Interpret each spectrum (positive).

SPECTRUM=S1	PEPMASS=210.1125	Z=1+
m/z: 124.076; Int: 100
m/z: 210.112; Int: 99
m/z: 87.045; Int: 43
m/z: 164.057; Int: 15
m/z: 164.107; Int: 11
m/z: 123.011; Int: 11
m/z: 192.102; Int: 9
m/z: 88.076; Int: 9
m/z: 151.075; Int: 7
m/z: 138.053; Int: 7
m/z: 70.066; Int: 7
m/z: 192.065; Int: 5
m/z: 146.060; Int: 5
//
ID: C11H16NO3+; most likely C11H15NO3 as [M+H]+. No structure assigned. Retention time: 388 s.
Peak formulas, by exact mass: 70.066 = C4H8N+; 87.045 = C4H7O2+; 88.076 = C4H10NO+; 124.076 = C7H10NO+ (C4H6O2 lost); 146.060 = C9H8NO+ (C2H8O2 lost); 151.075 = C9H11O2+ (C2H5NO lost); 164.107 = C10H14NO+ (CH2O2 lost); 192.102 = C11H14NO2+ (H2O lost); 210.112 = C11H16NO3+ (precursor)

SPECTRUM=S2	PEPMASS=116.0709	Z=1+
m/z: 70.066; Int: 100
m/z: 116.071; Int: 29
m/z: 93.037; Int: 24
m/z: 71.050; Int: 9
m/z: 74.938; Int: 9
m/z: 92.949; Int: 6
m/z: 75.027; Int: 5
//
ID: C5H10NO2+; most likely C5H9NO2 as [M+H]+. No structure assigned. Retention time: 391 s.
Chance of each structure for C5H9NO2 [M+H]+: 0.39 Proline, O=C(O)C1CCCN1; 0.61 not listed
Peak formulas, by exact mass: 70.066 = C4H8N+ (CH2O2 lost); 71.050 = C4H7O+ (CH3NO lost); 116.071 = C5H10NO2+ (precursor)

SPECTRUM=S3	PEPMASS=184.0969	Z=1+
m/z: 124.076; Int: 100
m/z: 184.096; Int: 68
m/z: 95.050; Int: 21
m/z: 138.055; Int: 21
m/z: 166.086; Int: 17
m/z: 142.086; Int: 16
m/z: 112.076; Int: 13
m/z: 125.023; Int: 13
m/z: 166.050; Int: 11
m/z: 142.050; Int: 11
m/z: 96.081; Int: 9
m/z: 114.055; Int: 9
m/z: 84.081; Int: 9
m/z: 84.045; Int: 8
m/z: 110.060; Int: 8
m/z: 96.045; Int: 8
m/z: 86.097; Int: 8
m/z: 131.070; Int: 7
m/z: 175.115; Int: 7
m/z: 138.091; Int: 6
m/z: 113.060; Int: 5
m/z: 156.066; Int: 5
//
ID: The ion is C9H14NO3+. Retention time: 385 s.
Peak formulas, by exact mass: 84.045 = C4H6NO+; 84.081 = C5H10N+; 86.097 = C5H12N+ (C4H2O3 lost); 95.050 = C6H7O+ (C3H7NO2 lost); 96.045 = C5H6NO+ (C4H8O2 lost); 96.081 = C6H10N+ (C3H4O3 lost); 110.060 = C6H8NO+ (C3H6O2 lost); 112.076 = C6H10NO+ (C3H4O2 lost); 113.060 = C6H9O2+ (C3H5NO lost); 114.055 = C5H8NO2+ (C4H6O lost); 124.076 = C7H10NO+ (C2H4O2 lost); 125.023 = C6H5O3+ (C3H9N lost); 131.070 = C6H11O3+ (C3H3N lost); 138.055 = C7H8NO2+ (C2H6O lost); 138.091 = C8H12NO+ (CH2O2 lost); 142.050 = C6H8NO3+ (C3H6 lost); 142.086 = C7H12NO2+ (C2H2O lost); 156.066 = C7H10NO3+ (C2H4 lost); 166.086 = C9H12NO2+ (H2O lost); 184.096 = C9H14NO3+ (precursor)

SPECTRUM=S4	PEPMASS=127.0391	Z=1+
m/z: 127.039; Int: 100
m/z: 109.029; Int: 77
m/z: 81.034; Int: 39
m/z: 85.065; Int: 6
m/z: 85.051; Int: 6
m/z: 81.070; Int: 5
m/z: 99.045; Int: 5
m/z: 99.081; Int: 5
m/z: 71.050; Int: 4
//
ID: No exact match. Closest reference: 3,4-dihydroxyphenylglycol, OCC(O)c1ccc(O)c(O)c1 ([M+H-H2O]+ 153.0546), shifted by -26.0157 (-C2H2). That gives C6H7O3+. The link is tentative. Retention time: 389 s.
Peak formulas, by exact mass: 71.050 = C4H7O+ (C2O2 lost); 81.034 = C5H5O+ (CH2O2 lost); 99.045 = C5H7O2+ (CO lost); 109.029 = C6H5O2+ (H2O lost); 127.039 = C6H7O3+ (precursor)

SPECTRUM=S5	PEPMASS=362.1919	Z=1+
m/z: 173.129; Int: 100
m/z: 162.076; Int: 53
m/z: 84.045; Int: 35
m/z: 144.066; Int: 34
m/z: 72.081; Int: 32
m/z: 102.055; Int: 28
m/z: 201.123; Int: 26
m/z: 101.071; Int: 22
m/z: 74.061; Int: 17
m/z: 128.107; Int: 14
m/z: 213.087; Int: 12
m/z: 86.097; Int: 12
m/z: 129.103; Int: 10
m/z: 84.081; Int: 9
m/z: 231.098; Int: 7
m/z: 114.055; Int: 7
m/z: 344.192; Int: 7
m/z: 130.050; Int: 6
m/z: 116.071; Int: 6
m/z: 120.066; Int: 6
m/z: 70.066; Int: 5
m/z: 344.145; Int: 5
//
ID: C15H28N3O7+; most likely C15H27N3O7 as [M+H]+. No structure assigned. Retention time: 390 s.
Peak formulas, by exact mass: 70.066 = C4H8N+; 72.081 = C4H10N+; 74.061 = C3H8NO+; 84.045 = C4H6NO+; 84.081 = C5H10N+; 86.097 = C5H12N+; 101.071 = C4H9N2O+; 102.055 = C4H8NO2+; 114.055 = C5H8NO2+; 116.071 = C5H10NO2+; 120.066 = C4H10NO3+; 128.107 = C7H14NO+; 129.103 = C6H13N2O+; 130.050 = C5H8NO3+; 144.066 = C6H10NO3+; 162.076 = C6H12NO4+; 173.129 = C8H17N2O2+; 201.123 = C9H17N2O3+; 213.087 = C9H13N2O4+; 231.098 = C9H15N2O5+

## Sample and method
Organism or sample type: Streptomyces cattleya
Instrument: Q Exactive
Extract: PBS
Medium: R5A
Genotype: wild type
Project: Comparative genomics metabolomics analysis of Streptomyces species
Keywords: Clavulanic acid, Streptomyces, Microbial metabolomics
